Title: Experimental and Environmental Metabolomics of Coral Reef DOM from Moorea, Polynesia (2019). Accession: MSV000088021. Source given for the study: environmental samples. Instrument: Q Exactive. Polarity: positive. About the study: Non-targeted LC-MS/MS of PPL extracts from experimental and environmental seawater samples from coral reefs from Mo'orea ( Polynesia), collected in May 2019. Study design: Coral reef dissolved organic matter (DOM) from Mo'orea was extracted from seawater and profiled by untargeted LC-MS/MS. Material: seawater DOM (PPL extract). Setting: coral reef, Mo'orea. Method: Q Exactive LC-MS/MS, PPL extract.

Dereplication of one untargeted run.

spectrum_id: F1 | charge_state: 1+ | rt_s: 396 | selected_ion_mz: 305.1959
79.0544 Th, 18 = C6H7+ / 81.0337 Th, 56 = C5H5O+ /
81.0700 Th, 12 = C6H9+ / 85.1013 Th, 18 = C6H13+ /
93.0699 Th, 13 = C7H9+ / 95.0492 Th, 18 = C6H7O+ /
95.0855 Th, 23 = C7H11+ / 97.0649 Th, 12 = C6H9O+ /
99.0805 Th, 15 = C6H11O+ / 107.0492 Th, 10 = C7H7O+ (C8H22O5 lost) /
107.0855 Th, 9 = C8H11+ (C7H18O6 lost) / 109.1012 Th, 14 = C8H13+ (C7H16O6 lost) /
111.0441 Th, 9 = C6H7O2+ (C9H22O4 lost) / 113.0597 Th, 9 = C6H9O2+ (C9H20O4 lost) /
113.0961 Th, 21 = C7H13O+ (C8H16O5 lost) / 115.0754 Th, 11 = C6H11O2+ (C9H18O4 lost) /
121.0648 Th, 11 = C8H9O+ (C7H20O5 lost) / 123.0440 Th, 21 = C7H7O2+ (C8H22O4 lost) /
125.0598 Th, 15 = C7H9O2+ (C8H20O4 lost) / 127.0390 Th, 18 = C6H7O3+ (C9H22O3 lost) /
139.0753 Th, 9 = C8H11O2+ (C7H18O4 lost) / 141.0546 Th, 50 = C7H9O3+ (C8H20O3 lost) /
151.1118 Th, 100 = C10H15O+ (C5H14O5 lost) / 155.0704 Th, 20 = C8H11O3+ (C7H18O3 lost) /
155.1066 Th, 12 = C9H15O2+ (C6H14O4 lost) / 157.0860 Th, 26 = C8H13O3+ (C7H16O3 lost) /
159.0655 Th, 19 = C7H11O4+ (C8H18O2 lost) / 159.1169 Th, 13 = C12H15+ (C3H14O6 lost) /
173.1326 Th, 13 = C13H17+ (C2H12O6 lost) / 177.1274 Th, 85 = C12H17O+ (C3H12O5 lost) /
191.1431 Th, 62 = C13H19O+ (C2H10O5 lost) / 195.1379 Th, 18 = C12H19O2+ (C3H10O4 lost) /
219.1381 Th, 56 = C14H19O2+ (CH10O4 lost) / 237.1486 Th, 52 = C14H21O3+ (CH8O3 lost) /
251.1642 Th, 67 = C15H23O3+ (3 H2O lost) / 269.1757 Th, 19 = C15H25O4+ (2 H2O lost)
-> Likely formula C15H28O6 ([M+H]+, ion C15H29O6+). Confidence 0.95.

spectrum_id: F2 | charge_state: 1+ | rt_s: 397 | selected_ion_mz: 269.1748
81.0337 Th, 9 = C5H5O+ (C10H20O3 lost) / 81.0701 Th, 8 = C6H9+ (C9H16O4 lost) /
83.0494 Th, 8 = C5H7O+ (C10H18O3 lost) / 93.0700 Th, 9 = C7H9+ (C8H16O4 lost) /
95.0492 Th, 9 = C6H7O+ (C9H18O3 lost) / 95.0855 Th, 10 = C7H11+ (C8H14O4 lost) /
99.0442 Th, 7 = C5H7O2+ (C10H18O2 lost) / 107.0856 Th, 11 = C8H11+ (C7H14O4 lost) /
109.1012 Th, 7 = C8H13+ (C7H12O4 lost) / 111.0441 Th, 10 = C6H7O2+ (C9H18O2 lost) /
119.0856 Th, 9 = C9H11+ (C6H14O4 lost) / 121.0649 Th, 8 = C8H9O+ (C7H16O3 lost) /
121.1012 Th, 9 = C9H13+ (C6H12O4 lost) / 123.0805 Th, 8 = C8H11O+ (C7H14O3 lost) /
125.0597 Th, 12 = C7H9O2+ (C8H16O2 lost) / 133.1013 Th, 7 = C10H13+ (C5H12O4 lost) /
139.0754 Th, 18 = C8H11O2+ (C7H14O2 lost) / 149.0600 Th, 9 /
151.1119 Th, 22 = C10H15O+ (C5H10O3 lost) / 159.1169 Th, 12 = C12H15+ (C3H10O4 lost) /
163.1121 Th, 9 = C11H15O+ (C4H10O3 lost) / 167.0704 Th, 100 = C9H11O3+ (C6H14O lost) /
173.1329 Th, 8 = C13H17+ (C2H8O4 lost) / 177.1275 Th, 21 = C12H17O+ (C3H8O3 lost) /
191.1068 Th, 8 = C12H15O2+ (C3H10O2 lost) / 191.1430 Th, 14 = C13H19O+ (C2H6O3 lost) /
195.0653 Th, 62 / 205.1225 Th, 18 = C13H17O2+ (C2H8O2 lost) /
213.0759 Th, 8 / 219.1383 Th, 10 = C14H19O2+ (CH6O2 lost) /
223.1324 Th, 17 = C13H19O3+ (C2H6O lost) / 233.1174 Th, 7 /
233.1536 Th, 11 = C15H21O2+ (2 H2O lost) / 237.1483 Th, 7 = C14H21O3+ (CH4O lost) /
251.1281 Th, 16 / 251.1645 Th, 12 = C15H23O3+ (H2O lost)
-> Composition C15H25O4+; not identified further. Confidence 1.00. Possibly an in-source product of F1.

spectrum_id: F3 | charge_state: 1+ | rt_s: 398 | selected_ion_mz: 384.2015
107.0856 Th, 22 = C8H11+ / 117.0910 Th, 19 = C6H13O2+ /
121.1011 Th, 17 = C9H13+ / 123.0804 Th, 16 = C8H11O+ /
133.1013 Th, 16 = C10H13+ / 135.0804 Th, 17 = C9H11O+ /
157.1013 Th, 15 = C12H13+ / 161.0959 Th, 16 = C11H13O+ /
171.1166 Th, 16 = C13H15+ / 187.1116 Th, 17 = C13H15O+ (C6H15NO6 lost) /
189.0908 Th, 16 = C12H13O2+ (C7H17NO5 lost) / 203.1069 Th, 16 = C13H15O2+ (C6H15NO5 lost) /
225.1102 Th, 18 / 229.1227 Th, 18 /
243.1386 Th, 25 = C16H19O2+ (C3H11NO5 lost) / 257.1535 Th, 28 = C17H21O2+ (C2H9NO5 lost) /
259.1693 Th, 16 = C17H23O2+ (C2H7NO5 lost) / 261.1485 Th, 19 = C16H21O3+ (C3H9NO4 lost) /
271.1333 Th, 20 = C17H19O3+ (C2H11NO4 lost) / 275.1646 Th, 22 = C17H23O3+ (C2H7NO4 lost) /
285.1490 Th, 37 = C18H21O3+ (CH9NO4 lost) / 289.1438 Th, 24 = C17H21O4+ (C2H9NO3 lost) /
303.1233 Th, 15 = C17H19O5+ (C2H11NO2 lost) / 303.1594 Th, 63 = C18H23O4+ (CH7NO3 lost) /
307.1543 Th, 23 = C17H23O5+ (C2H7NO2 lost) / 313.1434 Th, 22 = C19H21O4+ (H9NO3 lost) /
321.1333 Th, 18 = C17H21O6+ (C2H9NO lost) / 321.1701 Th, 59 = C18H25O5+ (CH5NO2 lost) /
331.1542 Th, 64 = C19H23O5+ (2 H2O + NH3 lost) / 331.1910 Th, 30 /
335.1490 Th, 16 = C18H23O6+ (CH7NO lost) / 349.1274 Th, 22 /
349.1649 Th, 100 = C19H25O6+ (H2O + NH3 lost) / 349.2019 Th, 27 /
367.1373 Th, 20 / 367.1756 Th, 65 = C19H27O7+ (NH3 lost)
-> Likely formula C19H26O7 ([M+NH4]+, ion C19H30NO7+). Confidence 0.98.

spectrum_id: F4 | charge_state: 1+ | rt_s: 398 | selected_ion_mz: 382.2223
87.0442 Th, 13 = C4H7O2+ / 96.0808 Th, 46 /
97.0649 Th, 28 = C6H9O+ / 107.0856 Th, 9 = C8H11+ /
115.0754 Th, 100 = C6H11O2+ / 117.0911 Th, 8 = C6H13O2+ /
119.0857 Th, 8 = C9H11+ / 121.1011 Th, 9 = C9H13+ /
123.0804 Th, 9 = C8H11O+ / 133.1012 Th, 9 = C10H13+ /
135.0804 Th, 9 = C9H11O+ / 138.0914 Th, 9 /
145.1012 Th, 8 = C11H13+ / 157.1015 Th, 9 = C12H13+ /
159.1170 Th, 10 = C12H15+ / 241.1230 Th, 9 /
245.1539 Th, 8 = C16H21O2+ (C4H11NO4 lost) / 255.1383 Th, 10 = C17H19O2+ (C3H13NO4 lost) /
259.1331 Th, 8 / 273.1487 Th, 12 = C17H21O3+ (C3H11NO3 lost) /
283.1333 Th, 11 = C18H19O3+ (C2H13NO3 lost) / 283.1697 Th, 12 = C19H23O2+ (CH9NO4 lost) /
287.1285 Th, 9 = C17H19O4+ (C3H13NO2 lost) / 287.1645 Th, 16 = C18H23O3+ (C2H9NO3 lost) /
292.1989 Th, 13 / 301.1439 Th, 22 = C18H21O4+ (C2H11NO2 lost) /
301.1798 Th, 18 = C19H25O3+ (CH7NO3 lost) / 305.1385 Th, 9 = C17H21O5+ (C3H11NO lost) /
319.1543 Th, 25 = C18H23O5+ (C2H9NO lost) / 319.1913 Th, 11 = C19H27O4+ (CH5NO2 lost) /
329.1384 Th, 21 / 329.1754 Th, 27 = C20H25O4+ (2 H2O + NH3 lost) /
347.1491 Th, 44 / 347.1863 Th, 37 = C20H27O5+ (H2O + NH3 lost) /
365.1596 Th, 43 / 365.1978 Th, 19
-> Composition C20H32NO6+; not identified further. Confidence 0.97.

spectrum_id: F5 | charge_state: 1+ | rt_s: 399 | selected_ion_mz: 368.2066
81.0702 Th, 13 = C6H9+ / 93.0699 Th, 12 = C7H9+ /
95.0854 Th, 12 = C7H11+ / 107.0855 Th, 15 = C8H11+ /
109.1012 Th, 14 = C8H13+ / 119.0856 Th, 14 = C9H11+ /
121.1012 Th, 14 = C9H13+ / 133.1012 Th, 14 = C10H13+ /
159.1169 Th, 17 = C12H15+ / 171.1168 Th, 14 = C13H15+ (C6H15NO6 lost) /
173.1324 Th, 12 = C13H17+ (C6H13NO6 lost) / 203.1070 Th, 13 = C13H15O2+ (C6H15NO4 lost) /
217.1225 Th, 14 = C14H17O2+ (C5H13NO4 lost) / 227.1428 Th, 14 = C16H19O+ (C3H11NO5 lost) /
231.1375 Th, 13 = C15H19O2+ (C4H11NO4 lost) / 241.1590 Th, 13 = C17H21O+ (C2H9NO5 lost) /
245.1536 Th, 18 = C16H21O2+ (C3H9NO4 lost) / 259.1332 Th, 15 = C16H19O3+ (C3H11NO3 lost) /
259.1695 Th, 18 = C17H23O2+ (C2H7NO4 lost) / 269.1540 Th, 29 = C18H21O2+ (CH9NO4 lost) /
273.1486 Th, 17 = C17H21O3+ (C2H9NO3 lost) / 287.1285 Th, 18 = C17H19O4+ (C2H11NO2 lost) /
287.1645 Th, 50 = C18H23O3+ (CH7NO3 lost) / 291.1595 Th, 13 = C17H23O4+ (C2H7NO2 lost) /
297.1493 Th, 18 = C19H21O3+ (H9NO3 lost) / 305.1385 Th, 33 = C17H21O5+ (C2H9NO lost) /
305.1750 Th, 40 = C18H25O4+ (CH5NO2 lost) / 315.1231 Th, 15 /
315.1598 Th, 68 = C19H23O4+ (2 H2O + NH3 lost) / 315.1960 Th, 15 /
333.1331 Th, 41 / 333.1701 Th, 100 = C19H25O5+ (H2O + NH3 lost) /
333.2060 Th, 17 / 351.1436 Th, 48 /
351.1811 Th, 79 = C19H27O6+ (NH3 lost) / 368.2115 Th, 45
-> Likely formula C19H26O6 ([M+NH4]+, ion C19H30NO6+). Confidence 0.99.

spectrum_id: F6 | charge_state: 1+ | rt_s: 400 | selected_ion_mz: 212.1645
79.0544 Th, 10 = C6H7+ (C6H15NO2 lost) / 81.0701 Th, 32 = C6H9+ (C6H13NO2 lost) /
83.0857 Th, 39 = C6H11+ (C6H11NO2 lost) / 84.0809 Th, 3 /
85.0649 Th, 4 / 86.0602 Th, 6 = C4H8NO+ (C8H14O lost) /
86.0966 Th, 4 / 91.0542 Th, 3 /
93.0699 Th, 32 = C7H9+ (C5H13NO2 lost) / 95.0856 Th, 15 = C7H11+ (C5H11NO2 lost) /
96.0808 Th, 5 = C6H10N+ (C6H12O2 lost) / 97.0648 Th, 13 = C6H9O+ (C6H13NO lost) /
97.1012 Th, 6 = C7H13+ (C5H9NO2 lost) / 100.0757 Th, 10 = C5H10NO+ (C7H12O lost) /
107.0855 Th, 27 = C8H11+ (C4H11NO2 lost) / 109.1012 Th, 9 = C8H13+ (C4H9NO2 lost) /
110.0966 Th, 6 = C7H12N+ (C5H10O2 lost) / 111.0805 Th, 14 = C7H11O+ (C5H11NO lost) /
114.0914 Th, 9 = C6H12NO+ (C6H10O lost) / 121.1012 Th, 17 = C9H13+ (C3H9NO2 lost) /
123.1168 Th, 5 = C9H15+ (C3H7NO2 lost) / 124.1123 Th, 5 = C8H14N+ (C4H8O2 lost) /
125.0961 Th, 4 = C8H13O+ (C4H9NO lost) / 125.1325 Th, 3 /
128.1070 Th, 4 = C7H14NO+ (C5H8O lost) / 133.1011 Th, 3 /
135.1168 Th, 7 = C10H15+ (C2H7NO2 lost) / 149.1326 Th, 74 = C11H17+ (CH5NO2 lost) /
159.1169 Th, 13 = C12H15+ (2 H2O + NH3 lost) / 166.1591 Th, 100 = C11H20N+ (CH2O2 lost) /
167.1431 Th, 23 = C11H19O+ (CH3NO lost) / 177.1275 Th, 6 = C12H17O+ (H2O + NH3 lost) /
184.1696 Th, 14 = C11H22NO+ (CO lost) / 194.1539 Th, 20 = C12H20NO+ (H2O lost) /
195.1381 Th, 4 / 212.1644 Th, 99 = C12H22NO2+ precursor
-> Composition C12H22NO2+; not identified further. Confidence 1.00.

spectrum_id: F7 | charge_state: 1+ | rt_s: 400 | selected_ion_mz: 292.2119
79.0544 Th, 2 / 81.0701 Th, 7 = C6H9+ /
85.1013 Th, 12 = C6H13+ / 93.0700 Th, 2 /
95.0855 Th, 7 = C7H11+ (C7H19NO5 lost) / 97.0649 Th, 5 = C6H9O+ (C8H21NO4 lost) /
101.0597 Th, 5 = C5H9O2+ (C9H21NO3 lost) / 105.0699 Th, 2 /
109.0648 Th, 7 = C7H9O+ (C7H21NO4 lost) / 109.1012 Th, 5 = C8H13+ (C6H17NO5 lost) /
111.0441 Th, 6 = C6H7O2+ (C8H23NO3 lost) / 113.0597 Th, 5 = C6H9O2+ (C8H21NO3 lost) /
113.0961 Th, 17 = C7H13O+ (C7H17NO4 lost) / 119.0856 Th, 4 /
123.0804 Th, 3 / 125.0597 Th, 4 /
127.0753 Th, 4 = C7H11O2+ (C7H19NO3 lost) / 129.0546 Th, 9 = C6H9O3+ (C8H21NO2 lost) /
133.1011 Th, 3 / 137.0598 Th, 5 = C8H9O2+ (C6H21NO3 lost) /
137.0960 Th, 3 / 147.0652 Th, 2 /
151.0752 Th, 2 / 155.0704 Th, 4 /
155.1067 Th, 6 = C9H15O2+ (C5H15NO3 lost) / 161.1326 Th, 7 = C12H17+ (C2H13NO5 lost) /
165.0912 Th, 2 / 175.1482 Th, 6 = C13H19+ (CH11NO5 lost) /
179.1430 Th, 3 / 185.1325 Th, 3 /
193.1587 Th, 43 = C13H21O+ (CH9NO4 lost) / 203.1431 Th, 7 = C14H19O+ (H11NO4 lost) /
221.1537 Th, 100 = C14H21O2+ (H9NO3 lost) / 239.1643 Th, 60 = C14H23O3+ (2 H2O + NH3 lost) /
257.1749 Th, 19 = C14H25O4+ (H2O + NH3 lost) / 275.1855 Th, 4 = C14H27O5+ (NH3 lost)
-> Likely formula C14H26O5 ([M+NH4]+, ion C14H30NO5+). Confidence 0.99.

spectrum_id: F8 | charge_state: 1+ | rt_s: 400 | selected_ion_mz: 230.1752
81.0700 Th, 6 = C6H9+ (C6H15NO3 lost) / 83.0857 Th, 8 = C6H11+ (C6H13NO3 lost) /
93.0699 Th, 6 = C7H9+ (C5H15NO3 lost) / 95.0855 Th, 4 /
97.0648 Th, 3 / 107.0855 Th, 6 = C8H11+ (C4H13NO3 lost) /
109.1012 Th, 3 / 111.0804 Th, 4 /
114.0914 Th, 2 / 121.1011 Th, 5 = C9H13+ (C3H11NO3 lost) /
135.1168 Th, 2 / 149.1326 Th, 22 = C11H17+ (CH7NO3 lost) /
159.1169 Th, 4 / 166.1591 Th, 31 = C11H20N+ (CH2O2 + H2O lost) /
167.1431 Th, 9 = C11H19O+ (CH5NO2 lost) / 177.1272 Th, 3 /
184.1696 Th, 6 = C11H22NO+ (CH2O2 lost) / 194.1539 Th, 13 = C12H20NO+ (2 H2O lost) /
195.1380 Th, 3 / 212.1645 Th, 100 = C12H22NO2+ (H2O lost) /
213.1483 Th, 3
-> Likely formula C12H23NO3 ([M+H]+, ion C12H24NO3+). Confidence 0.98.
Structure candidates for C12H23NO3 [M+H]+, most likely first: 0.21 12-amino-12-oxododecanoic acid, NC(=O)CCCCCCCCCCC(=O)O (in silico); 0.79 not listed

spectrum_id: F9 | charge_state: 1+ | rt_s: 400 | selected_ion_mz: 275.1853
79.0544 Th, 6 = C6H7+ (C8H20O5 lost) / 81.0700 Th, 13 = C6H9+ (C8H18O5 lost) /
83.0493 Th, 4 / 85.1012 Th, 23 = C6H13+ (C8H14O5 lost) /
91.0542 Th, 5 = C7H7+ (C7H20O5 lost) / 93.0698 Th, 4 /
95.0855 Th, 14 = C7H11+ (C7H16O5 lost) / 97.0648 Th, 12 = C6H9O+ (C8H18O4 lost) /
101.0597 Th, 11 = C5H9O2+ (C9H18O3 lost) / 105.0698 Th, 5 = C8H9+ (C6H18O5 lost) /
109.0648 Th, 10 = C7H9O+ (C7H18O4 lost) / 109.1011 Th, 9 = C8H13+ (C6H14O5 lost) /
111.0440 Th, 13 = C6H7O2+ (C8H20O3 lost) / 113.0596 Th, 10 = C6H9O2+ (C8H18O3 lost) /
113.0960 Th, 23 = C7H13O+ (C7H14O4 lost) / 119.0855 Th, 9 = C9H11+ (C5H16O5 lost) /
123.0803 Th, 6 = C8H11O+ (C6H16O4 lost) / 125.0596 Th, 8 = C7H9O2+ (C7H18O3 lost) /
127.0753 Th, 6 = C7H11O2+ (C7H16O3 lost) / 127.1116 Th, 5 = C8H15O+ (C6H12O4 lost) /
129.0545 Th, 16 = C6H9O3+ (C8H18O2 lost) / 133.1011 Th, 5 = C10H13+ (C4H14O5 lost) /
137.0597 Th, 10 = C8H9O2+ (C6H18O3 lost) / 137.0959 Th, 5 = C9H13O+ (C5H14O4 lost) /
155.0703 Th, 4 / 155.1066 Th, 10 = C9H15O2+ (C5H12O3 lost) /
161.1325 Th, 13 = C12H17+ (C2H10O5 lost) / 175.1481 Th, 10 = C13H19+ (CH8O5 lost) /
177.1273 Th, 4 = C12H17O+ (C2H10O4 lost) / 179.1429 Th, 5 = C12H19O+ (C2H8O4 lost) /
185.1324 Th, 5 = C14H17+ (H10O5 lost) / 193.1586 Th, 74 = C13H21O+ (CH6O4 lost) /
203.1430 Th, 9 = C14H19O+ (H8O4 lost) / 221.1536 Th, 100 = C14H21O2+ (3 H2O lost) /
239.1641 Th, 48 = C14H23O3+ (2 H2O lost) / 257.1748 Th, 4
-> Likely formula C14H26O5 ([M+H]+, ion C14H27O5+). Confidence 0.99.

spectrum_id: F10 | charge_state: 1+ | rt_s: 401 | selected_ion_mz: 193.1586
79.0544 Th, 17 = C6H7+ (C7H14O lost) / 81.0701 Th, 10 = C6H9+ (C7H12O lost) /
91.0542 Th, 9 = C7H7+ (C6H14O lost) / 93.0700 Th, 9 = C7H9+ (C6H12O lost) /
95.0492 Th, 4 = C6H7O+ (C7H14 lost) / 95.0855 Th, 11 = C7H11+ (C6H10O lost) /
105.0370 Th, 5 / 105.0699 Th, 17 = C8H9+ (C5H12O lost) /
107.0492 Th, 6 = C7H7O+ (C6H14 lost) / 107.0855 Th, 12 = C8H11+ (C5H10O lost) /
109.0648 Th, 7 = C7H9O+ (C6H12 lost) / 109.1012 Th, 10 = C8H13+ (C5H8O lost) /
119.0493 Th, 6 / 119.0856 Th, 24 = C9H11+ (C4H10O lost) /
120.0524 Th, 8 / 121.1013 Th, 6 = C9H13+ (C4H8O lost) /
123.0805 Th, 15 = C8H11O+ (C5H10 lost) / 133.0650 Th, 6 /
133.1013 Th, 25 = C10H13+ (C3H8O lost) / 135.0804 Th, 9 = C9H11O+ (C4H10 lost) /
135.1169 Th, 6 = C10H15+ (C3H6O lost) / 137.0596 Th, 4 /
137.0961 Th, 8 = C9H13O+ (C4H8 lost) / 147.0805 Th, 17 /
147.1169 Th, 24 = C11H15+ (C2H6O lost) / 151.0751 Th, 6 /
151.0865 Th, 7 / 151.1117 Th, 12 = C10H15O+ (C3H6 lost) /
157.1013 Th, 7 / 165.0908 Th, 4 /
165.1272 Th, 5 = C11H17O+ (C2H4 lost) / 175.0406 Th, 12 /
175.0756 Th, 10 / 175.1118 Th, 24 /
175.1480 Th, 13 = C13H19+ (H2O lost) / 193.1585 Th, 100 = C13H21O+ precursor
-> Composition C13H21O+; not identified further. Confidence 1.00. Co-elutes with F7, which gives this ion as a fragment: possibly formed in the source.

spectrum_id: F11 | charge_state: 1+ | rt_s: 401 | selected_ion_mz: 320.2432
81.0701 Th, 12 = C6H9+ / 85.1013 Th, 7 = C6H13+ /
93.0700 Th, 9 = C7H9+ / 95.0855 Th, 11 = C7H11+ /
97.0646 Th, 10 = C6H9O+ / 107.0858 Th, 11 = C8H11+ /
109.0648 Th, 12 = C7H9O+ / 109.1014 Th, 11 = C8H13+ /
111.0440 Th, 8 = C6H7O2+ / 113.0596 Th, 6 = C6H9O2+ /
113.0961 Th, 11 = C7H13O+ / 119.0856 Th, 10 = C9H11+ /
123.0804 Th, 9 = C8H11O+ (C8H23NO4 lost) / 127.0756 Th, 7 = C7H11O2+ (C9H23NO3 lost) /
129.0548 Th, 10 = C6H9O3+ (C10H25NO2 lost) / 133.1015 Th, 7 = C10H13+ (C6H21NO5 lost) /
137.0962 Th, 7 = C9H13O+ (C7H21NO4 lost) / 147.1171 Th, 6 = C11H15+ (C5H19NO5 lost) /
155.1063 Th, 7 = C9H15O2+ (C7H19NO3 lost) / 159.1171 Th, 7 = C12H15+ (C4H19NO5 lost) /
161.1328 Th, 6 = C12H17+ (C4H17NO5 lost) / 193.1588 Th, 24 = C13H21O+ (C3H13NO4 lost) /
195.1168 Th, 11 / 203.1431 Th, 8 = C14H19O+ (C2H15NO4 lost) /
221.1537 Th, 100 = C14H21O2+ (C2H13NO3 lost) / 223.1124 Th, 14 /
234.1207 Th, 13 / 239.1642 Th, 63 = C14H23O3+ (C2H11NO2 lost) /
241.1225 Th, 31 / 257.1754 Th, 29 = C14H25O4+ (C2H9NO lost) /
275.1869 Th, 7 / 285.1481 Th, 9 /
302.1429 Th, 8 / 302.1776 Th, 17 /
303.1226 Th, 9 / 303.1594 Th, 12
-> Likely formula C16H30O5 ([M+NH4]+, ion C16H34NO5+). Confidence 0.91.

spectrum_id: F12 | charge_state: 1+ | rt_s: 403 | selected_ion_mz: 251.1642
81.0701 Th, 12 = C6H9+ (C9H14O3 lost) / 85.0649 Th, 18 = C5H9O+ (C10H14O2 lost) /
93.0699 Th, 32 = C7H9+ (C8H14O3 lost) / 95.0856 Th, 14 = C7H11+ (C8H12O3 lost) /
99.0442 Th, 11 = C5H7O2+ (C10H16O lost) / 105.0699 Th, 21 = C8H9+ (C7H14O3 lost) /
107.0856 Th, 19 = C8H11+ (C7H12O3 lost) / 109.0649 Th, 18 = C7H9O+ (C8H14O2 lost) /
111.0805 Th, 20 = C7H11O+ (C8H12O2 lost) / 119.0856 Th, 18 = C9H11+ (C6H12O3 lost) /
121.0649 Th, 14 = C8H9O+ (C7H14O2 lost) / 121.1012 Th, 12 = C9H13+ (C6H10O3 lost) /
123.0805 Th, 27 = C8H11O+ (C7H12O2 lost) / 125.0962 Th, 12 = C8H13O+ (C7H10O2 lost) /
131.0856 Th, 15 = C10H11+ (C5H12O3 lost) / 133.1012 Th, 37 = C10H13+ (C5H10O3 lost) /
135.0805 Th, 18 = C9H11O+ (C6H12O2 lost) / 145.1012 Th, 23 = C11H13+ (C4H10O3 lost) /
147.1170 Th, 13 = C11H15+ (C4H8O3 lost) / 149.0962 Th, 14 = C10H13O+ (C5H10O2 lost) /
151.1118 Th, 21 = C10H15O+ (C5H8O2 lost) / 159.1168 Th, 17 = C12H15+ (C3H8O3 lost) /
169.1224 Th, 44 = C10H17O2+ (C5H6O lost) / 173.0962 Th, 19 = C12H13O+ (C3H10O2 lost) /
173.1326 Th, 21 = C13H17+ (C2H6O3 lost) / 175.1118 Th, 20 = C12H15O+ (C3H8O2 lost) /
177.1274 Th, 16 = C12H17O+ (C3H6O2 lost) / 187.1118 Th, 17 = C13H15O+ (C2H8O2 lost) /
187.1481 Th, 14 = C14H19+ (CH2O2 + H2O lost) / 191.1067 Th, 15 = C12H15O2+ (C3H8O lost) /
191.1430 Th, 24 = C13H19O+ (C2H4O2 lost) / 205.1224 Th, 25 = C13H17O2+ (C2H6O lost) /
215.1431 Th, 20 = C15H19O+ (2 H2O lost) / 233.1173 Th, 36 /
233.1537 Th, 42 = C15H21O2+ (H2O lost) / 251.1642 Th, 100 = C15H23O3+ precursor
-> Composition C15H23O3+; not identified further. Confidence 1.00.

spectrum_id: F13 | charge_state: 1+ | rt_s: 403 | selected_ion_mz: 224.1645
105.0699 Th, 13 = C8H9+ (C5H13NO2 lost) / 117.0700 Th, 3 /
131.0857 Th, 4 / 135.0805 Th, 68 = C9H11O+ (C4H11NO lost) /
143.0855 Th, 7 = C11H11+ (C2H11NO2 lost) / 145.1013 Th, 3 /
147.0805 Th, 36 = C10H11O+ (C3H11NO lost) / 161.0962 Th, 4 = C11H13O+ (C2H9NO lost) /
164.1061 Th, 7 = C10H14NO+ (C3H8O lost) / 171.1171 Th, 7 = C13H15+ (2 H2O + NH3 lost) /
189.1275 Th, 100 = C13H17O+ (H2O + NH3 lost) / 206.1193 Th, 3 /
207.1383 Th, 6 = C13H19O2+ (NH3 lost) / 224.1638 Th, 16 = C13H22NO2+ precursor
-> Composition C13H22NO2+; not identified further. Confidence 0.99.

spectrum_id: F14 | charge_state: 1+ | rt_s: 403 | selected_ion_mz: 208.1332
84.9599 Th, 4 / 100.0757 Th, 11 = C5H10NO+ (C7H8O lost) /
135.0440 Th, 84 = C8H7O2+ (C4H11N lost) / 208.1332 Th, 100 = C12H18NO2+ precursor
-> Composition C12H18NO2+; not identified further. Class: Benzene and substituted derivatives. Confidence 1.00.

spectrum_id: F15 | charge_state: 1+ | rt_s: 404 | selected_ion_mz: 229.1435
81.0701 Th, 12 = C6H9+ (C6H12O4 lost) / 83.0857 Th, 6 = C6H11+ (C6H10O4 lost) /
85.0649 Th, 6 = C5H9O+ (C7H12O3 lost) / 91.0542 Th, 7 = C7H7+ (C5H14O4 lost) /
93.0699 Th, 8 = C7H9+ (C5H12O4 lost) / 95.0493 Th, 3 /
95.0856 Th, 12 = C7H11+ (C5H10O4 lost) / 97.0649 Th, 3 /
99.0440 Th, 3 / 101.0234 Th, 3 /
103.0390 Th, 5 = C4H7O3+ (C8H14O lost) / 105.0700 Th, 4 /
107.0856 Th, 5 = C8H11+ (C4H10O4 lost) / 109.0649 Th, 3 /
109.1012 Th, 100 = C8H13+ (C4H8O4 lost) / 111.0805 Th, 6 = C7H11O+ (C5H10O3 lost) /
119.0855 Th, 15 = C9H11+ (C3H10O4 lost) / 121.1012 Th, 3 /
123.0803 Th, 3 / 123.1169 Th, 5 = C9H15+ (C3H6O4 lost) /
127.0390 Th, 3 / 133.1013 Th, 7 = C10H13+ (C2H8O4 lost) /
135.1170 Th, 3 / 137.0961 Th, 10 = C9H13O+ (C3H8O3 lost) /
147.1170 Th, 5 = C11H15+ (CH6O4 lost) / 151.1120 Th, 5 = C10H15O+ (C2H6O3 lost) /
155.1066 Th, 18 = C9H15O2+ (C3H6O2 lost) / 165.1278 Th, 4 /
169.1225 Th, 3 / 173.1174 Th, 23 = C9H17O3+ (C3H4O lost) /
179.1069 Th, 3 / 183.0830 Th, 2 /
183.1162 Th, 2 / 193.1225 Th, 4 = C12H17O2+ (2 H2O lost) /
211.1324 Th, 4 = C12H19O3+ (H2O lost) / 229.1432 Th, 47 = C12H21O4+ precursor
-> Likely formula C12H20O4 ([M+H]+, ion C12H21O4+). Confidence 0.91.

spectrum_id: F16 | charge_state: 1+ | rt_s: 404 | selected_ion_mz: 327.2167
81.0700 Th, 9 = C6H9+ / 93.0699 Th, 9 = C7H9+ /
95.0492 Th, 6 = C6H7O+ / 95.0855 Th, 8 = C7H11+ /
97.1012 Th, 6 = C7H13+ / 99.0805 Th, 22 = C6H11O+ /
105.0699 Th, 13 = C8H9+ / 107.0492 Th, 12 = C7H7O+ /
107.0855 Th, 12 = C8H11+ / 109.0649 Th, 16 = C7H9O+ /
109.1012 Th, 9 = C8H13+ / 111.0804 Th, 6 = C7H11O+ /
119.0856 Th, 14 = C9H11+ / 121.0648 Th, 19 = C8H9O+ /
121.1012 Th, 9 = C9H13+ / 123.0804 Th, 12 = C8H11O+ /
125.0962 Th, 7 = C8H13O+ / 127.0753 Th, 10 = C7H11O2+ /
131.0856 Th, 9 = C10H11+ (C8H20O5 lost) / 133.1014 Th, 6 = C10H13+ (C8H18O5 lost) /
135.0804 Th, 8 = C9H11O+ (C9H20O4 lost) / 145.1012 Th, 9 = C11H13+ (C7H18O5 lost) /
147.0805 Th, 8 = C10H11O+ (C8H20O4 lost) / 149.0961 Th, 10 = C10H13O+ (C8H18O4 lost) /
157.1012 Th, 7 = C12H13+ (C6H18O5 lost) / 159.0806 Th, 6 = C11H11O+ (C7H20O4 lost) /
161.0961 Th, 6 = C11H13O+ (C7H18O4 lost) / 163.1118 Th, 6 = C11H15O+ (C7H16O4 lost) /
165.0910 Th, 6 = C10H13O2+ (C8H18O3 lost) / 167.1432 Th, 12 = C11H19O+ (C7H12O4 lost) /
173.1325 Th, 6 = C13H17+ (C5H14O5 lost) / 179.1067 Th, 7 = C11H15O2+ (C7H16O3 lost) /
219.1380 Th, 18 / 237.1468 Th, 9 /
273.1848 Th, 33 = C18H25O2+ (3 H2O lost) / 291.1954 Th, 100 = C18H27O3+ (2 H2O lost)
-> Likely formula C18H30O5 ([M+H]+, ion C18H31O5+). Confidence 0.84.

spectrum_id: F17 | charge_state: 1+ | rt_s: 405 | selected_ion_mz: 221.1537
81.0701 Th, 25 = C6H9+ (C8H12O2 lost) / 93.0699 Th, 25 = C7H9+ (C7H12O2 lost) /
95.0855 Th, 23 = C7H11+ (C7H10O2 lost) / 97.0649 Th, 14 = C6H9O+ (C8H12O lost) /
105.0699 Th, 42 = C8H9+ (C6H12O2 lost) / 107.0856 Th, 28 = C8H11+ (C6H10O2 lost) /
109.0648 Th, 16 = C7H9O+ (C7H12O lost) / 109.1012 Th, 17 = C8H13+ (C6H8O2 lost) /
119.0856 Th, 47 = C9H11+ (C5H10O2 lost) / 121.1011 Th, 22 = C9H13+ (C5H8O2 lost) /
123.0441 Th, 15 = C7H7O2+ (C7H14 lost) / 123.0804 Th, 28 = C8H11O+ (C6H10O lost) /
131.0855 Th, 16 = C10H11+ (C4H10O2 lost) / 133.1012 Th, 49 = C10H13+ (C4H8O2 lost) /
135.0805 Th, 16 = C9H11O+ (C5H10O lost) / 137.0962 Th, 22 = C9H13O+ (C5H8O lost) /
143.0856 Th, 20 = C11H11+ (C3H10O2 lost) / 145.1013 Th, 23 = C11H13+ (C3H8O2 lost) /
147.0805 Th, 27 = C10H11O+ (C4H10O lost) / 147.1169 Th, 32 = C11H15+ (C3H6O2 lost) /
150.0913 Th, 16 / 157.1013 Th, 24 = C12H13+ (C2H8O2 lost) /
159.1169 Th, 26 = C12H15+ (C2H6O2 lost) / 161.0599 Th, 18 /
161.0962 Th, 80 = C11H13O+ (C3H8O lost) / 161.1325 Th, 52 = C12H17+ (C2H4O2 lost) /
163.0755 Th, 14 = C10H11O2+ (C4H10 lost) / 163.1119 Th, 26 = C11H15O+ (C3H6O lost) /
175.1118 Th, 49 = C12H15O+ (C2H6O lost) / 175.1482 Th, 25 = C13H19+ (CH2O2 lost) /
179.1069 Th, 29 = C11H15O2+ (C3H6 lost) / 185.1328 Th, 17 = C14H17+ (2 H2O lost) /
193.1587 Th, 97 = C13H21O+ (CO lost) / 203.1066 Th, 66 /
203.1430 Th, 46 = C14H19O+ (H2O lost) / 221.1535 Th, 100 = C14H21O2+ precursor
-> Composition C14H21O2+; not identified further. Confidence 1.00.

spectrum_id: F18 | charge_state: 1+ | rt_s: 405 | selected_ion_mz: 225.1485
81.0700 Th, 11 = C6H9+ (C7H12O3 lost) / 83.0492 Th, 5 = C5H7O+ (C8H14O2 lost) /
85.0649 Th, 12 = C5H9O+ (C8H12O2 lost) / 91.0542 Th, 5 = C7H7+ (C6H14O3 lost) /
93.0700 Th, 9 = C7H9+ (C6H12O3 lost) / 95.0492 Th, 10 = C6H7O+ (C7H14O2 lost) /
95.0856 Th, 15 = C7H11+ (C6H10O3 lost) / 97.0649 Th, 18 = C6H9O+ (C7H12O2 lost) /
99.0441 Th, 8 = C5H7O2+ (C8H14O lost) / 105.0699 Th, 11 = C8H9+ (C5H12O3 lost) /
107.0856 Th, 15 = C8H11+ (C5H10O3 lost) / 109.0648 Th, 10 = C7H9O+ (C6H12O2 lost) /
109.1013 Th, 10 = C8H13+ (C5H8O3 lost) / 119.0856 Th, 15 = C9H11+ (C4H10O3 lost) /
121.1012 Th, 100 = C9H13+ (C4H8O3 lost) / 123.0805 Th, 13 = C8H11O+ (C5H10O2 lost) /
123.1168 Th, 9 = C9H15+ (C4H6O3 lost) / 125.0962 Th, 6 = C8H13O+ (C5H8O2 lost) /
133.1012 Th, 12 = C10H13+ (C3H8O3 lost) / 137.0962 Th, 7 = C9H13O+ (C4H8O2 lost) /
147.0806 Th, 5 = C10H11O+ (C3H10O2 lost) / 147.1169 Th, 16 = C11H15+ (C2H6O3 lost) /
149.0962 Th, 15 = C10H13O+ (C3H8O2 lost) / 151.0755 Th, 9 = C9H11O2+ (C4H10O lost) /
151.1118 Th, 13 = C10H15O+ (C3H6O2 lost) / 161.1326 Th, 18 = C12H17+ (CH2O2 + H2O lost) /
165.0912 Th, 10 = C10H13O2+ (C3H8O lost) / 165.1275 Th, 41 = C11H17O+ (C2H4O2 lost) /
167.1068 Th, 5 = C10H15O2+ (C3H6O lost) / 179.1070 Th, 7 = C11H15O2+ (C2H6O lost) /
179.1431 Th, 15 = C12H19O+ (CH2O2 lost) / 189.1275 Th, 10 = C13H17O+ (2 H2O lost) /
190.1311 Th, 5 / 207.1027 Th, 5 /
207.1381 Th, 56 = C13H19O2+ (H2O lost) / 225.1481 Th, 35 = C13H21O3+ precursor
-> Composition C13H21O3+; not identified further. Confidence 1.00.
